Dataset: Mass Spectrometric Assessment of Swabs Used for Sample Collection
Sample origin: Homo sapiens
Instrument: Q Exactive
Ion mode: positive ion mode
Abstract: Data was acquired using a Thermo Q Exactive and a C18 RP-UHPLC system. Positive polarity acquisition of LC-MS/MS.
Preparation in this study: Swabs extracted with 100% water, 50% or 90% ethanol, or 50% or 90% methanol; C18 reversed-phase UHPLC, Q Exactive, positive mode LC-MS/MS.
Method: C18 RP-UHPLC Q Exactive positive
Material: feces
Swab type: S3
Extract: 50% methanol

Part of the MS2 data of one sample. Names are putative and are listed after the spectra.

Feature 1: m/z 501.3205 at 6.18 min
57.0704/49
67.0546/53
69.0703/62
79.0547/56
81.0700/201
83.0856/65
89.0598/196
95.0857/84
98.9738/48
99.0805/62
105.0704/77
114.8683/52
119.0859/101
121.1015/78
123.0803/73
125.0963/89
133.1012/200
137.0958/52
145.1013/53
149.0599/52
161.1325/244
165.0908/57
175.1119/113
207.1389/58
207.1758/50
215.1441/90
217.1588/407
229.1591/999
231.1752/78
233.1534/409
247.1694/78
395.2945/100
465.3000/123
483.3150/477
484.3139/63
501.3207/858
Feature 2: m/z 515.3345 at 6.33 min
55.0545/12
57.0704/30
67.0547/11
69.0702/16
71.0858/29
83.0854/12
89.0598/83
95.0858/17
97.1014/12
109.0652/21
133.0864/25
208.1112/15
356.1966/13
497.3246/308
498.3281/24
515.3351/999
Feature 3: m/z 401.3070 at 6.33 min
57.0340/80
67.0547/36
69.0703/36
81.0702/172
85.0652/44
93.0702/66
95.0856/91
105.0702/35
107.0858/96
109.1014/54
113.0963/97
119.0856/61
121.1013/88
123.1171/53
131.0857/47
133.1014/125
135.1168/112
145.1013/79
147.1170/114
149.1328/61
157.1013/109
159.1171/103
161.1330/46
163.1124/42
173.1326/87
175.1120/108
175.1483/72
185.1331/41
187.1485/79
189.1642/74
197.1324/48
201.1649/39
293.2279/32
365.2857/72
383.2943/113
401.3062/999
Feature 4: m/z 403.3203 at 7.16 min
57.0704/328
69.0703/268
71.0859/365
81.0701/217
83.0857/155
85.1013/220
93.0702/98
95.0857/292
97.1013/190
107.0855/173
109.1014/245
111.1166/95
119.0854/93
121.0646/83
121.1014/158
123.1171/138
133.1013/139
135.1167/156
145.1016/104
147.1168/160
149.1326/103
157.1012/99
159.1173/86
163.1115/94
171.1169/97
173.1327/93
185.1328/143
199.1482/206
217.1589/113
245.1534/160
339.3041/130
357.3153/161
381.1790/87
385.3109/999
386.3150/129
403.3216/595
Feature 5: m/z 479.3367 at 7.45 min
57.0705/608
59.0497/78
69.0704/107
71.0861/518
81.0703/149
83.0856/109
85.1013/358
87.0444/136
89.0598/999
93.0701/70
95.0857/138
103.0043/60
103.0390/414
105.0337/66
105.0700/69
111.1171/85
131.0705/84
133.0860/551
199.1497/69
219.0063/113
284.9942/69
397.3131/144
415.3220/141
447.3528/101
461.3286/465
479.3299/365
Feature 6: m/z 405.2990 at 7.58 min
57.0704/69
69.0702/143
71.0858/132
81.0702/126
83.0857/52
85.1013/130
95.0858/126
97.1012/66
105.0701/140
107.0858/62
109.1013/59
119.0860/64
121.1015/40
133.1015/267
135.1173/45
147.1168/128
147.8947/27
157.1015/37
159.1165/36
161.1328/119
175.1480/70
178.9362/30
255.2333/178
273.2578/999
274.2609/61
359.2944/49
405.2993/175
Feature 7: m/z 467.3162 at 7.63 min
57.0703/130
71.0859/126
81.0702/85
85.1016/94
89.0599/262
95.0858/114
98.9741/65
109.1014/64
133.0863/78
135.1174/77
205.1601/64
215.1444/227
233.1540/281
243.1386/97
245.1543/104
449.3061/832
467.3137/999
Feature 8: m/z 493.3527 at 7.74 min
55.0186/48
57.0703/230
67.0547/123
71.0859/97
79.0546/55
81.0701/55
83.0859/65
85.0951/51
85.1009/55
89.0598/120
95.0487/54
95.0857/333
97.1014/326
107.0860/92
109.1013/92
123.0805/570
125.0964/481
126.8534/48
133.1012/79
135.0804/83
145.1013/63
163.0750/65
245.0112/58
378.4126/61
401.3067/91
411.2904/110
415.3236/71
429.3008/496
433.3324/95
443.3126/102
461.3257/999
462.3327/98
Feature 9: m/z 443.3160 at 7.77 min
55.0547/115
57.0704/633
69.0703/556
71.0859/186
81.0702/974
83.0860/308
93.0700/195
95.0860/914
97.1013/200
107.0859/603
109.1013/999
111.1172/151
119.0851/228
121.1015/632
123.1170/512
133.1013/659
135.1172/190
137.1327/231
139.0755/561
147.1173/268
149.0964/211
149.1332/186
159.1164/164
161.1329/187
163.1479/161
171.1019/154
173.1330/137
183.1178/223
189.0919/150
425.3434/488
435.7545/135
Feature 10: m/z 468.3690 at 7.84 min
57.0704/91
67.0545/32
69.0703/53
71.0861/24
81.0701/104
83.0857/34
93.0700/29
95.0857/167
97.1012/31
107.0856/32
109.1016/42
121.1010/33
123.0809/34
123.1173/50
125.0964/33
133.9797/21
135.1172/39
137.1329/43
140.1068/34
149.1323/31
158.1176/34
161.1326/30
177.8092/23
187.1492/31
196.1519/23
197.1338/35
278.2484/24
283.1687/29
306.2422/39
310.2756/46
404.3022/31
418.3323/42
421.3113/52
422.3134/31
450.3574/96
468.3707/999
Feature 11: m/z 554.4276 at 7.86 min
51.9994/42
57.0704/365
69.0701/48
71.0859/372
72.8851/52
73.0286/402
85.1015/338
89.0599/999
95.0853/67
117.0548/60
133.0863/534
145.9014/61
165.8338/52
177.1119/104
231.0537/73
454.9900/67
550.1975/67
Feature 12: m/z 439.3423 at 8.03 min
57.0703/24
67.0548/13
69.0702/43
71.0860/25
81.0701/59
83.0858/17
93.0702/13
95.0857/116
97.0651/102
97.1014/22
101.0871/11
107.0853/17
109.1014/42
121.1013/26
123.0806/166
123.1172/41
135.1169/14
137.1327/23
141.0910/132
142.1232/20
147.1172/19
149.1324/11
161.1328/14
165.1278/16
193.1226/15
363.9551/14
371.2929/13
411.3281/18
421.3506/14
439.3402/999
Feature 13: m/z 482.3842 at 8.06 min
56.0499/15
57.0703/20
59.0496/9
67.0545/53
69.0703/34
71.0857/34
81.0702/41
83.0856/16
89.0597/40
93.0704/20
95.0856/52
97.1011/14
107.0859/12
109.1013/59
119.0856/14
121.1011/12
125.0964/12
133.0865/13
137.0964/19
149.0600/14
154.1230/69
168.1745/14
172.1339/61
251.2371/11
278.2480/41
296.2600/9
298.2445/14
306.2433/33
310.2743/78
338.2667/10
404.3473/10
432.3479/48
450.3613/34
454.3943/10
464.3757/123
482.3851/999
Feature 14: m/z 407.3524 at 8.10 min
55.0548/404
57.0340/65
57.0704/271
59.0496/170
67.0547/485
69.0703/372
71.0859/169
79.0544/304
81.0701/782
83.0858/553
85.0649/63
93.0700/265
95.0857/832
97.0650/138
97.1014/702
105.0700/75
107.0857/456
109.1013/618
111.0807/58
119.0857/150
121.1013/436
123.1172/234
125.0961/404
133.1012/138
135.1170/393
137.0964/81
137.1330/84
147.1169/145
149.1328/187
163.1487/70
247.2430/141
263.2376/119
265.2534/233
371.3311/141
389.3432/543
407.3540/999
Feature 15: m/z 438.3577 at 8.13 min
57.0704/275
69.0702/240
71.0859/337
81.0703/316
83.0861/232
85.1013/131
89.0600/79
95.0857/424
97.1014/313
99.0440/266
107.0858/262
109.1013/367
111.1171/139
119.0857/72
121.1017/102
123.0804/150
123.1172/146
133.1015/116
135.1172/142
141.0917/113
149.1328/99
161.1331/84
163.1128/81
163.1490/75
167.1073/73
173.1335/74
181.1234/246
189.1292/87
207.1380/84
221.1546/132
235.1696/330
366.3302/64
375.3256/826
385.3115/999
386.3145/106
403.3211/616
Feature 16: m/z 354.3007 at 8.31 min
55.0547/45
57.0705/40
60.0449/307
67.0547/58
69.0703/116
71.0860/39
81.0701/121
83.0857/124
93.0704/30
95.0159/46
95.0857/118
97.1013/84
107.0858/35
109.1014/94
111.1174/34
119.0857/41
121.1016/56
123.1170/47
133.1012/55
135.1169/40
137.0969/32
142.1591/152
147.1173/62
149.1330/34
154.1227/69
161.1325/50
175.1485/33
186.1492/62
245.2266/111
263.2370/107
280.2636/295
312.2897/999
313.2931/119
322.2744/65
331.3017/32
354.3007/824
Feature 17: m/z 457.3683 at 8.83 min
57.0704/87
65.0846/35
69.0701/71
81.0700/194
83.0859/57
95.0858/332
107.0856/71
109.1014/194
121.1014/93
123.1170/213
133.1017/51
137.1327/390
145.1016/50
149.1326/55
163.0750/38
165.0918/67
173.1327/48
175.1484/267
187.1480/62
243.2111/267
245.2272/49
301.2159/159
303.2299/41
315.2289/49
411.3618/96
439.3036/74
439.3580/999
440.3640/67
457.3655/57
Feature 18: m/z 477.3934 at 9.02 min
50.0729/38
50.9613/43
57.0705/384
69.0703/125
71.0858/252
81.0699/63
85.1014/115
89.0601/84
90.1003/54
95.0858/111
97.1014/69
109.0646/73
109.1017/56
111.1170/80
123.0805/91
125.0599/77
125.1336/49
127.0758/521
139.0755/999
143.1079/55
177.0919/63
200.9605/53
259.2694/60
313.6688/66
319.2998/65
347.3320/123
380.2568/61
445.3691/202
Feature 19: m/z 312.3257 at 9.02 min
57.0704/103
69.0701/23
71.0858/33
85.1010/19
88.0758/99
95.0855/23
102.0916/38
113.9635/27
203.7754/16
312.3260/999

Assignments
1 (501.3205): Composition C30H45O6+; not identified further.
Peak formulas, by exact mass: 501.3207 = C30H45O6+ precursor; 465.3000 = C30H41O4+ loss of 2 H2O; 395.2945 = C27H39O2+; 247.1694 = C16H23O2+; 233.1534 = C15H21O2+; 231.1752 = C16H23O+; 229.1591 = C16H21O+; 217.1588 = C15H21O+; 215.1441 = C15H19O+; 207.1389 = C13H19O2+; 175.1119 = C12H15O+; 165.0908 = C10H13O2+; 161.1325 = C12H17+; 149.0599 = C9H9O2+; 145.1013 = C11H13+; 137.0958 = C9H13O+; 133.1012 = C10H13+; 125.0963 = C8H13O+; 123.0803 = C8H11O+; 121.1015 = C9H13+; 119.0859 = C9H11+; 105.0704 = C8H9+; 99.0805 = C6H11O+; 95.0857 = C7H11+; 83.0856 = C6H11+; 81.0700 = C6H9+; 79.0547 = C6H7+; 69.0703 = C5H9+; 67.0546 = C5H7+; 57.0704 = C4H9+
2 (515.3345): Ion C29H48NaO6+, likely [M+Na]+ of C29H48O6; structure open.
Peak formulas, by exact mass: 515.3351 = C29H48NaO6+ precursor; 497.3246 = C29H46NaO5+ loss of H2O; 109.0652 = C7H9O+; 95.0858 = C7H11+; 71.0858 = C5H11+; 69.0702 = C5H9+; 57.0704 = C4H9+; 55.0545 = C4H7+
3 (401.3070): Composition C26H41O3+; not identified further. Likely class: Steroids and steroid derivatives. Estimated probability 1.00.
Possible structures for C26H40O3 [M+H]+ (probability): CCC(=O)CCC(C)C1CCC2C3CCC4=CC(=O)CCC4(C)C3(O)CCC12C, p=0.07; CCC(=O)CCC(C)C1CCC2C3C(=O)C=C4CC(O)CCC4(C)C3CCC12C (in silico), p=0.06; not listed, p=0.87
Peak formulas, by exact mass: 401.3062 = C26H41O3+ precursor; 383.2943 = C26H39O2+ loss of H2O; 365.2857 = C26H37O+ loss of 2 H2O; 201.1649 = C15H21+; 197.1324 = C15H17+; 189.1642 = C14H21+; 187.1485 = C14H19+; 185.1331 = C14H17+; 175.1483 = C13H19+; 175.1120 = C12H15O+; 173.1326 = C13H17+; 163.1124 = C11H15O+; 161.1330 = C12H17+; 159.1171 = C12H15+; 157.1013 = C12H13+; 149.1328 = C11H17+; 147.1170 = C11H15+; 145.1013 = C11H13+; 135.1168 = C10H15+; 133.1014 = C10H13+; 131.0857 = C10H11+; 123.1171 = C9H15+; 121.1013 = C9H13+; 119.0856 = C9H11+; 113.0963 = C7H13O+; 109.1014 = C8H13+; 107.0858 = C8H11+; 105.0702 = C8H9+; 95.0856 = C7H11+; 93.0702 = C7H9+; 85.0652 = C5H9O+; 81.0702 = C6H9+; 69.0703 = C5H9+; 67.0547 = C5H7+; 57.0340 = C3H5O+
4 (403.3203): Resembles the [M+H-H2O]+ spectrum of cholestan-6-oxo-3,5-diol (LMST01010126) (CC(C)CCCC(C)C1CCC2C3CC(=O)C4(O)CC(O)CCC4(C)C3CCC12C, m/z 401.3414); the precursor differs by +O -CH2. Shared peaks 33, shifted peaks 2. Ion formula C26H43O3+. The scaffold is a hypothesis.
Peak formulas, by exact mass: 403.3216 = C26H43O3+ precursor; 385.3109 = C26H41O2+ loss of H2O; 199.1482 = C15H19+; 185.1328 = C14H17+; 173.1327 = C13H17+; 171.1169 = C13H15+; 163.1115 = C11H15O+; 159.1173 = C12H15+; 157.1012 = C12H13+; 149.1326 = C11H17+; 147.1168 = C11H15+; 145.1016 = C11H13+; 135.1167 = C10H15+; 133.1013 = C10H13+; 123.1171 = C9H15+; 121.1014 = C9H13+; 121.0646 = C8H9O+; 119.0854 = C9H11+; 111.1166 = C8H15+; 109.1014 = C8H13+; 107.0855 = C8H11+; 97.1013 = C7H13+; 95.0857 = C7H11+; 93.0702 = C7H9+; 83.0857 = C6H11+; 81.0701 = C6H9+; 71.0859 = C5H11+; 69.0703 = C5H9+; 57.0704 = C4H9+
5 (479.3367): Composition C28H47O6+; not identified further. Estimated probability 0.95.
Peak formulas, by exact mass: 461.3286 = C28H45O5+ loss of H2O; 415.3220 = C27H43O3+ loss of CH2O2 + H2O; 131.0705 = C6H11O3+; 111.1171 = C8H15+; 105.0700 = C8H9+; 105.0337 = C7H5O+; 103.0390 = C4H7O3+; 95.0857 = C7H11+; 93.0701 = C7H9+; 87.0444 = C4H7O2+; 85.1013 = C6H13+; 83.0856 = C6H11+; 81.0703 = C6H9+; 71.0861 = C5H11+; 69.0704 = C5H9+; 59.0497 = C3H7O+; 57.0705 = C4H9+
6 (405.2990): Precursor ion composition C25H41O4+; no structure assigned.
Peak formulas, by exact mass: 405.2993 = C25H41O4+ precursor; 359.2944 = C24H39O2+ loss of CH2O2; 273.2578 = C20H33+; 255.2333 = C16H31O2+; 175.1480 = C13H19+; 161.1328 = C12H17+; 147.1168 = C11H15+; 135.1173 = C10H15+; 133.1015 = C10H13+; 119.0860 = C9H11+; 109.1013 = C8H13+; 107.0858 = C8H11+; 105.0701 = C8H9+; 97.1012 = C7H13+; 95.0858 = C7H11+; 85.1013 = C6H13+; 83.0857 = C6H11+; 81.0702 = C6H9+; 71.0858 = C5H11+; 69.0702 = C5H9+; 57.0704 = C4H9+
7 (467.3162): Composition C30H43O4+; not identified further. Estimated probability 0.92.
Peak formulas, by exact mass: 467.3137 = C30H43O4+ precursor; 449.3061 = C30H41O3+ loss of H2O; 245.1543 = C16H21O2+; 243.1386 = C16H19O2+; 233.1540 = C15H21O2+; 215.1444 = C15H19O+; 135.1174 = C10H15+; 109.1014 = C8H13+; 95.0858 = C7H11+; 85.1016 = C6H13+; 81.0702 = C6H9+; 71.0859 = C5H11+; 57.0703 = C4H9+
8 (493.3527): Best ion formula, uncertain: C29H49O6+.
Peak formulas, by exact mass: 461.3257 = C28H45O5+ loss of CH4O; 433.3324 = C27H45O4+ loss of C2H4O2; 429.3008 = C27H41O4+ loss of C2H8O2; 411.2904 = C27H39O3+ loss of C2H10O3; 401.3067 = C26H41O3+ loss of C3H8O3; 163.0750 = C10H11O2+; 145.1013 = C11H13+; 135.0804 = C9H11O+; 133.1012 = C10H13+; 125.0964 = C8H13O+; 123.0805 = C8H11O+; 109.1013 = C8H13+; 107.0860 = C8H11+; 97.1014 = C7H13+; 95.0857 = C7H11+; 95.0487 = C6H7O+; 85.1009 = C6H13+; 83.0859 = C6H11+; 81.0701 = C6H9+; 79.0546 = C6H7+; 71.0859 = C5H11+; 67.0547 = C5H7+; 57.0703 = C4H9+; 55.0186 = C3H3O+
9 (443.3160): Best ion formula, uncertain: C28H43O4+. This ion alone may not settle the call. Estimated probability 0.75.
Peak formulas, by exact mass: 189.0919 = C12H13O2+; 183.1178 = C14H15+; 173.1330 = C13H17+; 171.1019 = C9H15O3+; 163.1479 = C12H19+; 161.1329 = C12H17+; 159.1164 = C12H15+; 149.1332 = C11H17+; 149.0964 = C10H13O+; 147.1173 = C11H15+; 139.0755 = C8H11O2+; 137.1327 = C10H17+; 135.1172 = C10H15+; 133.1013 = C10H13+; 123.1170 = C9H15+; 121.1015 = C9H13+; 119.0851 = C9H11+; 111.1172 = C8H15+; 109.1013 = C8H13+; 107.0859 = C8H11+; 97.1013 = C7H13+; 95.0860 = C7H11+; 93.0700 = C7H9+; 83.0860 = C6H11+; 81.0702 = C6H9+; 71.0859 = C5H11+; 69.0703 = C5H9+; 57.0704 = C4H9+; 55.0547 = C4H7+
10 (468.3690): Best ion formula, uncertain: C27H50NO5+. Estimated probability 0.80.
Peak formulas, by exact mass: 468.3707 = C27H50NO5+ precursor; 450.3574 = C27H48NO4+ loss of H2O; 418.3323 = C26H44NO3+ loss of CH6O2; 310.2756 = C19H36NO2+; 306.2422 = C19H32NO2+; 278.2484 = C18H32NO+; 197.1338 = C15H17+; 187.1492 = C14H19+; 161.1326 = C12H17+; 158.1176 = C8H16NO2+; 149.1323 = C11H17+; 140.1068 = C8H14NO+; 137.1329 = C10H17+; 135.1172 = C10H15+; 125.0964 = C8H13O+; 123.1173 = C9H15+; 123.0809 = C8H11O+; 121.1010 = C9H13+; 109.1016 = C8H13+; 107.0856 = C8H11+; 97.1012 = C7H13+; 95.0857 = C7H11+; 93.0700 = C7H9+; 83.0857 = C6H11+; 81.0701 = C6H9+; 71.0861 = C5H11+; 69.0703 = C5H9+; 67.0545 = C5H7+; 57.0704 = C4H9+
11 (554.4276): Ion C28H60NO9+, likely [M+NH4]+ of C28H56O9; structure open.
Possible structures for C28H56O9 [M+NH4]+ (probability): CCCCCCCCCCCCCC(=O)OCCOCCOCCOCCOCCOCCOCCO, p=0.25; not listed, p=0.75
Peak formulas, by exact mass: 177.1119 = C8H17O4+; 133.0863 = C6H13O3+; 117.0548 = C5H9O3+; 95.0853 = C7H11+; 89.0599 = C4H9O2+; 85.1015 = C6H13+; 73.0286 = C3H5O2+; 71.0859 = C5H11+; 69.0701 = C5H9+; 57.0704 = C4H9+
12 (439.3423): Level 4: C26H46O5 | [M+H]+.
Peak formulas, by exact mass: 439.3402 = C26H47O5+ precursor; 193.1226 = C12H17O2+; 165.1278 = C11H17O+; 161.1328 = C12H17+; 149.1324 = C11H17+; 147.1172 = C11H15+; 141.0910 = C8H13O2+; 137.1327 = C10H17+; 135.1169 = C10H15+; 123.1172 = C9H15+; 123.0806 = C8H11O+; 121.1013 = C9H13+; 109.1014 = C8H13+; 107.0853 = C8H11+; 97.1014 = C7H13+; 97.0651 = C6H9O+; 95.0857 = C7H11+; 93.0702 = C7H9+; 83.0858 = C6H11+; 81.0701 = C6H9+; 71.0860 = C5H11+; 69.0702 = C5H9+; 67.0548 = C5H7+; 57.0703 = C4H9+
13 (482.3842): Composition C28H52NO5+; not identified further.
Peak formulas, by exact mass: 482.3851 = C28H52NO5+ precursor; 464.3757 = C28H50NO4+ loss of H2O; 432.3479 = C27H46NO3+ loss of CH6O2; 310.2743 = C19H36NO2+; 306.2433 = C19H32NO2+; 296.2600 = C18H34NO2+; 278.2480 = C18H32NO+; 251.2371 = C17H31O+; 172.1339 = C9H18NO2+; 168.1745 = C11H22N+; 154.1230 = C9H16NO+; 149.0600 = C9H9O2+; 137.0964 = C9H13O+; 125.0964 = C8H13O+; 121.1011 = C9H13+; 119.0856 = C9H11+; 109.1013 = C8H13+; 107.0859 = C8H11+; 97.1011 = C7H13+; 95.0856 = C7H11+; 93.0704 = C7H9+; 83.0856 = C6H11+; 81.0702 = C6H9+; 71.0857 = C5H11+; 69.0703 = C5H9+; 67.0545 = C5H7+; 59.0496 = C3H7O+; 57.0703 = C4H9+; 56.0499 = C3H6N+
14 (407.3524): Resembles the [M+H-H2O]+ spectrum of MG 18:1 (m/z 339.2894); the precursor differs by +C5H8. (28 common, 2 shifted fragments) That gives C26H47O3+. Treat the relationship as a lead only.
Peak formulas, by exact mass: 407.3540 = C26H47O3+ precursor; 389.3432 = C26H45O2+ loss of H2O; 265.2534 = C18H33O+; 247.2430 = C18H31+; 163.1487 = C12H19+; 149.1328 = C11H17+; 147.1169 = C11H15+; 137.1330 = C10H17+; 135.1170 = C10H15+; 133.1012 = C10H13+; 125.0961 = C8H13O+; 123.1172 = C9H15+; 121.1013 = C9H13+; 111.0807 = C7H11O+; 109.1013 = C8H13+; 107.0857 = C8H11+; 105.0700 = C8H9+; 97.1014 = C7H13+; 97.0650 = C6H9O+; 95.0857 = C7H11+; 93.0700 = C7H9+; 85.0649 = C5H9O+; 83.0858 = C6H11+; 81.0701 = C6H9+; 79.0544 = C6H7+; 71.0859 = C5H11+; 69.0703 = C5H9+; 67.0547 = C5H7+; 57.0704 = C4H9+; 57.0340 = C3H5O+; 55.0548 = C4H7+
15 (438.3577): Composition C26H48NO4+; not identified further. Estimated probability 0.98.
Peak formulas, by exact mass: 403.3211 = C26H43O3+ loss of H2O + NH3; 385.3115 = C26H41O2+ loss of 2 H2O + NH3; 375.3256 = C25H43O2+ loss of CH5NO2; 235.1696 = C15H23O2+; 221.1546 = C14H21O2+; 207.1380 = C13H19O2+; 181.1234 = C11H17O2+; 173.1335 = C13H17+; 167.1073 = C10H15O2+; 163.1490 = C12H19+; 163.1128 = C11H15O+; 161.1331 = C12H17+; 149.1328 = C11H17+; 141.0917 = C8H13O2+; 135.1172 = C10H15+; 133.1015 = C10H13+; 123.1172 = C9H15+; 123.0804 = C8H11O+; 121.1017 = C9H13+; 119.0857 = C9H11+; 111.1171 = C8H15+; 109.1013 = C8H13+; 107.0858 = C8H11+; 99.0440 = C5H7O2+; 97.1014 = C7H13+; 95.0857 = C7H11+; 85.1013 = C6H13+; 83.0861 = C6H11+; 81.0703 = C6H9+; 71.0859 = C5H11+; 69.0702 = C5H9+; 57.0704 = C4H9+
16 (354.3007): Composition C21H40NO3+; not identified further.
Peak formulas, by exact mass: 354.3007 = C21H40NO3+ precursor; 322.2744 = C20H36NO2+ loss of CH4O; 312.2897 = C19H38NO2+ loss of C2H2O; 280.2636 = C18H34NO+ loss of C3H6O2; 263.2370 = C18H31O+ loss of C3H9NO2; 245.2266 = C18H29+; 186.1492 = C10H20NO2+; 161.1325 = C12H17+; 154.1227 = C9H16NO+; 147.1173 = C11H15+; 142.1591 = C9H20N+; 133.1012 = C10H13+; 123.1170 = C9H15+; 121.1016 = C9H13+; 119.0857 = C9H11+; 109.1014 = C8H13+; 97.1013 = C7H13+; 95.0857 = C7H11+; 83.0857 = C6H11+; 81.0701 = C6H9+; 69.0703 = C5H9+; 67.0547 = C5H7+; 60.0449 = C2H6NO+; 57.0705 = C4H9+; 55.0547 = C4H7+
17 (457.3683): Composition C30H49O3+; not identified further. Estimated probability 1.00.
Peak formulas, by exact mass: 457.3655 = C30H49O3+ precursor; 439.3580 = C30H47O2+ loss of H2O; 411.3618 = C29H47O+ loss of CH2O2; 301.2159 = C20H29O2+; 245.2272 = C18H29+; 243.2111 = C18H27+; 187.1480 = C14H19+; 175.1484 = C13H19+; 173.1327 = C13H17+; 165.0918 = C10H13O2+; 149.1326 = C11H17+; 145.1016 = C11H13+; 137.1327 = C10H17+; 133.1017 = C10H13+; 123.1170 = C9H15+; 121.1014 = C9H13+; 109.1014 = C8H13+; 107.0856 = C8H11+; 95.0858 = C7H11+; 83.0859 = C6H11+; 81.0700 = C6H9+; 69.0701 = C5H9+; 57.0704 = C4H9+
18 (477.3934): Composition C30H53O4+; not identified further.
Peak formulas, by exact mass: 445.3691 = C29H49O3+ loss of CH4O; 347.3320 = C24H43O+; 319.2998 = C22H39O+; 177.0919 = C11H13O2+; 139.0755 = C8H11O2+; 127.0758 = C7H11O2+; 125.1336 = C9H17+; 125.0599 = C7H9O2+; 123.0805 = C8H11O+; 111.1170 = C8H15+; 109.1017 = C8H13+; 109.0646 = C7H9O+; 97.1014 = C7H13+; 95.0858 = C7H11+; 85.1014 = C6H13+; 81.0699 = C6H9+; 71.0858 = C5H11+; 69.0703 = C5H9+; 57.0705 = C4H9+
19 (312.3257): Ion C20H42NO+, likely [M+H]+ of C20H41NO; structure open.
Possible structures for C20H41NO [M+H]+ (probability): 4-hexadecylmorpholine, CCCCCCCCCCCCCCCCN1CCOCC1, p=0.11; not listed, p=0.89
Peak formulas, by exact mass: 312.3260 = C20H42NO+ precursor; 102.0916 = C5H12NO+; 95.0855 = C7H11+; 88.0758 = C4H10NO+; 85.1010 = C6H13+; 71.0858 = C5H11+; 69.0701 = C5H9+; 57.0704 = C4H9+
